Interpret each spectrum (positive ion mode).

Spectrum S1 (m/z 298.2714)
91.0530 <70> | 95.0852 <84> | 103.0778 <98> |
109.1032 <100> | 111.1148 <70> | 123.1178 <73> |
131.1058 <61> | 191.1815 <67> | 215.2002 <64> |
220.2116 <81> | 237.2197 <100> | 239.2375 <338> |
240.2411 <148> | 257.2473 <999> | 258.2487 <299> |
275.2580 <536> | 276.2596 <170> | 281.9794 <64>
Composition C18H36NO2+; not identified further. RT 47 s.
Peak formulas, by exact mass: 257.2473: C16H33O2+ (C2H3N lost); 239.2375: C16H31O+ (C2H5NO lost); 237.2197: C16H29O+ (C2H7NO lost); 215.2002: C13H27O2+ (C5H9N lost); 131.1058: C7H15O2+ (C11H21N lost); 123.1178: C9H15+ (C9H21NO2 lost); 111.1148: C8H15+ (C10H21NO2 lost); 95.0852: C7H11+; 91.0530: C7H7+

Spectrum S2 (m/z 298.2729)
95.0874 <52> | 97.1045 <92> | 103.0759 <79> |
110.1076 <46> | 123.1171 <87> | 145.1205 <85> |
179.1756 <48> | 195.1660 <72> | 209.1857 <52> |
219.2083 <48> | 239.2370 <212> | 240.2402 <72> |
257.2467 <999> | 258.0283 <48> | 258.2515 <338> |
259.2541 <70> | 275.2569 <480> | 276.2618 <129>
Composition C18H36NO2+; not identified further. RT 80 s.
Peak formulas, by exact mass: 257.2467: C16H33O2+ (C2H3N lost); 239.2370: C16H31O+ (C2H5NO lost); 219.2083: C16H27+ (C2H9NO2 lost); 145.1205: C8H17O2+ (C10H19N lost); 123.1171: C9H15+ (C9H21NO2 lost); 103.0759: C5H11O2+ (C13H25N lost)

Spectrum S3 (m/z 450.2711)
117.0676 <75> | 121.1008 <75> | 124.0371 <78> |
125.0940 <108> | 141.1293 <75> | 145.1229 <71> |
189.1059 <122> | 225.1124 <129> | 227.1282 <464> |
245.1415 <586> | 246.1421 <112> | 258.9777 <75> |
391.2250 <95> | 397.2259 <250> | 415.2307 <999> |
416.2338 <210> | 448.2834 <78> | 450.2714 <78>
Composition C21H40NO9+; not identified further. Class: Glycerolipids. RT 256 s.
Peak formulas, by exact mass: 450.2714: C21H40NO9+ precursor; 415.2307: C21H35O8+ (H2O + NH3 lost); 227.1282: C12H19O4+; 225.1124: C12H17O4+; 145.1229: C8H17O2+; 125.0940: C8H13O+; 121.1008: C9H13+; 117.0676: C9H9+

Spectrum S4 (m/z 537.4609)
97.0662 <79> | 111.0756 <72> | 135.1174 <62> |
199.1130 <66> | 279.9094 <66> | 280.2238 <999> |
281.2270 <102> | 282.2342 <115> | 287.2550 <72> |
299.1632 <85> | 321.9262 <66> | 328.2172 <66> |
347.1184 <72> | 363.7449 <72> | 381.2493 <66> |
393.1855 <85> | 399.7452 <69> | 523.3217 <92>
Composition C30H62N2NaO4+; not identified further. Another ion of the same compound would help confirm this. RT 329 s.
Peak formulas, by exact mass: 287.2550: C17H35O3+; 135.1174: C10H15+; 111.0756: C5H12NaO+

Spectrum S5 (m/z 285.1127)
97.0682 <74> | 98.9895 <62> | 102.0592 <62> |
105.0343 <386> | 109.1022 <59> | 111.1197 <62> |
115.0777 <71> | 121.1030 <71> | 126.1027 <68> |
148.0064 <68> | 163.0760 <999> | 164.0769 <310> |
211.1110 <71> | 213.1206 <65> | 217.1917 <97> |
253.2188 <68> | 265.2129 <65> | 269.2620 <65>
C17H17O4+; most likely C17H16O4 as [M+H]+. No structure assigned. Class: Benzene and substituted derivatives. RT 346 s.
Possible structures for C17H16O4 [M+H]+ (probability): 0.49 CC(COC(=O)c1ccccc1)OC(=O)c1ccccc1; 0.19 3-benzoyloxypropyl benzoate, O=C(OCCCOC(=O)c1ccccc1)c1ccccc1; 0.32 not listed
Peak formulas, by exact mass: 211.1110: C15H15O+ (C2H2O3 lost); 163.0760: C10H11O2+ (C7H6O2 lost); 105.0343: C7H5O+ (C10H12O3 lost)

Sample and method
Organism or sample type: Homo sapiens
MS platform: maXis
Sample: material: skin swab
Project: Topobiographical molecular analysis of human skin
